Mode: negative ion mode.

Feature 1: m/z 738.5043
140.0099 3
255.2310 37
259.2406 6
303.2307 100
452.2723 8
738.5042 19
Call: [M-H]- of PE 16:0_20:4, C41H74NO8P (rule-based lipid annotation). Double-bond positions are not determined. RT 10.0 min. Collision energy 25.
Annotated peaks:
- 738.5042 precursor
- 303.2307 C20H31O2-
- 259.2406 C19H31-
- 255.2310 C16H31O2-

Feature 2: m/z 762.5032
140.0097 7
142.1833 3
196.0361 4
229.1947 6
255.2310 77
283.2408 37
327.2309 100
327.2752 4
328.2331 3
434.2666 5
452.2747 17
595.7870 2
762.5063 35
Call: Fragments are those of a phosphatidylethanolamine. Mass fits PE 16:0_22:6, C43H74NO8P, as [M-H]-. Double-bond positions are not determined. RT 10.0 min. Collision energy 25.
Annotated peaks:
- 762.5063 precursor
- 452.2747 C21H43NO7P-
- 327.2309 C22H31O2-
- 283.2408 C21H31-
- 255.2310 C16H31O2-
- 229.1947 C17H25-

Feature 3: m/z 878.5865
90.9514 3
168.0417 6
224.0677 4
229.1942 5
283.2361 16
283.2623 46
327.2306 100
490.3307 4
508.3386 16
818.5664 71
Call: PC 18:0_22:6, C48H84NO8P, [M+HCOO]-; phosphatidylcholine by its class-specific fragments. Double-bond positions are not determined. RT 10.0 min. Collision energy 25.
Annotated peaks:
- 818.5664 C47H81NO8P- (C2H4O2 lost)
- 508.3386 C32H46NO4-
- 327.2306 C22H31O2-
- 283.2623 C18H35O2-
- 229.1942 C17H25-
- 224.0677 C7H15NO5P-
- 168.0417 C4H11NO4P-

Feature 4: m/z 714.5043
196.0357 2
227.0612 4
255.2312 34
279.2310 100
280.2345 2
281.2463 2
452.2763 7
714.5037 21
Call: phosphatidylethanolamine; PE 16:0_18:2; C39H74NO8P; [M-H]-. RT 10.0 min. Collision energy 25.
Annotated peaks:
- 714.5037 precursor
- 279.2310 C18H31O2-
- 255.2312 C16H31O2-

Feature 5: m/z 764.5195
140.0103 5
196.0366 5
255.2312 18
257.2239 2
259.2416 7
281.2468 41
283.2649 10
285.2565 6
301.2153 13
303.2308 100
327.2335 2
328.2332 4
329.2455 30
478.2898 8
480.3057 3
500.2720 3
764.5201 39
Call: Level 3: PE 38:5 | C43H76NO8P | [M-H]-. Sum composition; the individual chains are not resolved. RT 10.0 min. Collision energy 25.
Annotated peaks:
- 764.5201 precursor
- 478.2898 C23H45NO7P-
- 329.2455 C22H33O2-
- 303.2308 C20H31O2-
- 301.2153 C20H29O2-
- 285.2565 C21H33-
- 281.2468 C18H33O2-
- 259.2416 C19H31-
- 255.2312 C16H31O2-
- 196.0366 C5H11NO5P-
- 140.0103 C2H7NO4P-

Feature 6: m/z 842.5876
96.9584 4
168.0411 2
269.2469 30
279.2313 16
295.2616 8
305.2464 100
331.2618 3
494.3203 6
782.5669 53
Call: [M+HCOO]- of PC 17:0_20:3, C45H84NO8P (rule-based lipid annotation). RT 9.9 min. Collision energy 25.
Annotated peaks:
- 782.5669 C44H81NO8P- (C2H4O2 lost)
- 494.3203 C24H49NO7P-
- 305.2464 C20H33O2-
- 295.2616 C19H35O2-
- 279.2313 C18H31O2-
- 269.2469 C17H33O2-

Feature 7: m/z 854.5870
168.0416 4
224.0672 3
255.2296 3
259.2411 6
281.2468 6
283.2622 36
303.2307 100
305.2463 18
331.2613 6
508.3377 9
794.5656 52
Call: Head-group and chain ions give phosphatidylcholine: PC 18:0_20:4, C46H84NO8P, [M+HCOO]-. RT 10.0 min. Collision energy 25.
Annotated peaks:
- 794.5656 C45H81NO8P- (C2H4O2 lost)
- 508.3377 C25H51NO7P-
- 331.2613 C22H35O2-
- 305.2463 C20H33O2-
- 303.2307 C20H31O2-
- 283.2622 C18H35O2-
- 281.2468 C18H33O2-
- 259.2411 C19H31-

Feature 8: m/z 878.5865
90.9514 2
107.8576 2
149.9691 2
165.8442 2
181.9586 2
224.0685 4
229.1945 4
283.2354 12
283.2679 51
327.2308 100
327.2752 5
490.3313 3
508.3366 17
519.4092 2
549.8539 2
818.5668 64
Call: C49H85NO10P-; most likely C48H84NO8P as [M+HCOO]-. No structure assigned. Likely class: Glycerophospholipids. RT 9.9 min. Collision energy 25.
Annotated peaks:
- 818.5668 C47H81NO8P- (C2H4O2 lost)
- 508.3366 C25H51NO7P-
- 327.2308 C22H31O2-

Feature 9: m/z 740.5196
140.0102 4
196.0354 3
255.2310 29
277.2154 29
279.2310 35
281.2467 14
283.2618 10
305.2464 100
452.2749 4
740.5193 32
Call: Lipid: PE 36:3 (C41H76NO8P, [M-H]-). RT 10.0 min. Collision energy 25.
Annotated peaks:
- 740.5193 precursor
- 452.2749 C21H43NO7P-
- 305.2464 C20H33O2-
- 283.2618 C18H35O2-
- 281.2467 C18H33O2-
- 279.2310 C18H31O2-
- 277.2154 C18H29O2-
- 255.2310 C16H31O2-

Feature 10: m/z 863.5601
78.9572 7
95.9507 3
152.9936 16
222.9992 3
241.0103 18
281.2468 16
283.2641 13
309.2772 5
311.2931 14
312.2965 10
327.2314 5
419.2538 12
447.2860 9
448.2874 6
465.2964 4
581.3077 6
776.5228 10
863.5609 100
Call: phosphatidylinositol; PI 36:1; C45H85O13P; [M-H]-. Only the total of carbons and double bonds is known. RT 10.0 min. Collision energy 25.
Annotated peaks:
- 863.5609 precursor
- 419.2538 C21H40O6P-
- 327.2314 C22H31O2-
- 311.2931 C20H39O2-
- 309.2772 C20H37O2-
- 281.2468 C18H33O2-
- 241.0103 C6H10O8P-
- 222.9992 C6H8O7P-

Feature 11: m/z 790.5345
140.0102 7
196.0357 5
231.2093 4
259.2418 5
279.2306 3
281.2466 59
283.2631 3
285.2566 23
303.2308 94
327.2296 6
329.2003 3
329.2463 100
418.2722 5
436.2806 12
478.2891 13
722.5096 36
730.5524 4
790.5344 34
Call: PE 18:1_22:5, C45H78NO8P, [M-H]-; phosphatidylethanolamine by its class-specific fragments. RT 9.9 min. Collision energy 25.
Annotated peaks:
- 790.5344 precursor
- 722.5096 C41H73NO7P- (C4H4O lost)
- 478.2891 C23H45NO7P-
- 436.2806 C21H43NO6P-
- 418.2722 C28H36NO2-
- 329.2463 C22H33O2-
- 327.2296 C22H31O2-
- 303.2308 C20H31O2-
- 285.2566 C21H33-
- 281.2466 C18H33O2-
- 259.2418 C19H31-
- 196.0357 C5H11NO5P-
- 140.0102 C2H7NO4P-

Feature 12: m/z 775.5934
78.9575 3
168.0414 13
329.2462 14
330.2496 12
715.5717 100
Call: SM 36:1;O2, C41H83N2O6P, [M+HCOO]-; sphingomyelin by its class-specific fragments. Sum composition; the individual chains are not resolved. RT 10.0 min. Collision energy 25.
Annotated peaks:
- 715.5717 C40H80N2O6P- (C2H4O2 lost)
- 329.2462 C22H33O2-
- 168.0414 C4H11NO4P-

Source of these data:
Mass spectrometer: Thermo Q Exactive Plus Orbitrap
Preparation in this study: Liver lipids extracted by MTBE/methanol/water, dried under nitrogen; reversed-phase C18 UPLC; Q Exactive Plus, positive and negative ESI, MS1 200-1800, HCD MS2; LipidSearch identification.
Run type: pooled QC
Method: negative mode, reversed phase C18
Sample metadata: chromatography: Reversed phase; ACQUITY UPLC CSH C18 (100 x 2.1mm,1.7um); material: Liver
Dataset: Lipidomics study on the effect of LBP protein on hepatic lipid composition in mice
